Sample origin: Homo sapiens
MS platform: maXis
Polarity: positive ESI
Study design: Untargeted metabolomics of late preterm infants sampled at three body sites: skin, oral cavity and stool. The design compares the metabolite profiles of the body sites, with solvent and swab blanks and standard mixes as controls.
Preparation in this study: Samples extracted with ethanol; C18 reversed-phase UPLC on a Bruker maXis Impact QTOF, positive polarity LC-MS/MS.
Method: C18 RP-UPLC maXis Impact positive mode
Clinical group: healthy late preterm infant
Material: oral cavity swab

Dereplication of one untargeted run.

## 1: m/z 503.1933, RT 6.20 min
>33%: [149.0604 [C9H9O2+]]
8-33%: [105.0337 [C7H5O+] / 150.0644]
<8%: [99.0440 / 193.0867 [C11H13O3+] / 282.0863 / 337.1287]
Annotation?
Likely formula C26H30O10 ([M+H]+, ion C26H31O10+). Estimated probability 0.97.
Possible structures for C26H30O10 [M+H]+ (probability): O=C(CCC(=O)OCCOCCOC(=O)c1ccccc1)OCCOCCOC(=O)c1ccccc1 (in silico): 22% | not listed: 78%

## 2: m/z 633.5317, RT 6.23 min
>33%: [149.0602 [C9H9O2+] / 263.2384 [C18H31O+] / 279.2332 [C18H31O2+] / 281.2483 [C18H33O2+] / 299.2592 [C18H35O3+]]
8-33%: [97.1018 [C7H13+] / 111.1173 [C8H15+] / 127.1122 [C8H15O+] / 141.1272 [C9H17O+] / 155.1075 [C9H15O2+] / 155.1435 [C10H19O+] / 179.1429 [C12H19O+] / 189.1143 [C9H17O4+] / 245.2278 [C18H29+] / 253.2528 [C17H33O+] / 280.2358 / 282.2530 / 297.2436 [C18H33O3+] / 300.2635 / 337.1051]
<8%: [135.1176 [C10H15+] / 151.1124 [C10H15O+]]
Identity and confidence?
Composition C36H73O8+; not identified further. Estimated probability 0.99.

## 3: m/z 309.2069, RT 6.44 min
>33%: [165.0914 [C10H13O2+] / 193.1228 [C12H17O2+]]
8-33%: [123.0444 [C7H7O2+] / 179.1071 [C11H15O2+] / 194.1272]
<8%: [79.0533 / 81.0351 / 81.0709 / 95.0858 [C7H11+] / 105.0345 [C7H5O+] / 107.0877 / 119.0874 / 125.0959 / 149.0607 [C9H9O2+] / 151.0778 / 151.1109 [C10H15O+] / 166.0934 / 167.0986 / 177.1264 / 197.0158 / 263.2038 [C17H27O2+] / 291.1938]
Which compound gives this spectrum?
Likely formula C18H28O4 ([M+H]+, ion C18H29O4+). Estimated probability 0.95.

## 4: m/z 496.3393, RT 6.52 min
>33%: [184.0739 [C5H15NO4P+]]
8-33%: [104.1069 [C5H14NO+] / 496.3399 [C24H51NO7P+ precursor]]
<8%: [86.0963 [C5H12N+] / 125.0003 [C2H6O4P+] / 185.0765 / 258.1091 / 313.2738 [C19H37O3+] / 478.3295 [C24H49NO6P+] / 493.3082]
What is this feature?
Composition C24H51NO7P+; not identified further. Estimated probability 0.99.

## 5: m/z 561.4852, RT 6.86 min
>33%: [561.4858 [C36H65O4+ precursor]]
8-33%: [307.2621 [C20H35O2+] / 543.4750 [C36H63O3+]]
<8%: [89.0599 / 95.0850 [C7H11+] / 109.1005 [C8H13+] / 121.0644 [C8H9O+] / 133.0860 / 151.1476 [C11H19+] / 165.1633 [C12H21+] / 209.1527 [C13H21O2+] / 279.2310 [C18H31O2+] / 293.2465 [C19H33O2+] / 321.2778 [C21H37O2+] / 391.3560 [C26H47O2+] / 405.3713 [C27H49O2+] / 419.3862 [C28H51O2+] / 449.3604 [C28H49O4+] / 463.3784 [C29H51O4+] / 477.3940 [C30H53O4+] / 544.4805 / 559.3769]
What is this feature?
Composition C36H65O4+; not identified further. Estimated probability 0.97.

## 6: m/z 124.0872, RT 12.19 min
>33%: [124.0872 [C6H10N3+ precursor]]
8-33%: [83.0603 [C4H7N2+] / 107.0601 [C6H7N2+]]
<8%: [62.9301 / 79.0554 / 105.0445 / 106.0654 / 108.0673 / 122.0945]
Which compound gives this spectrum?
Composition C6H10N3+; not identified further. Class: Diazines. Estimated probability 1.00.
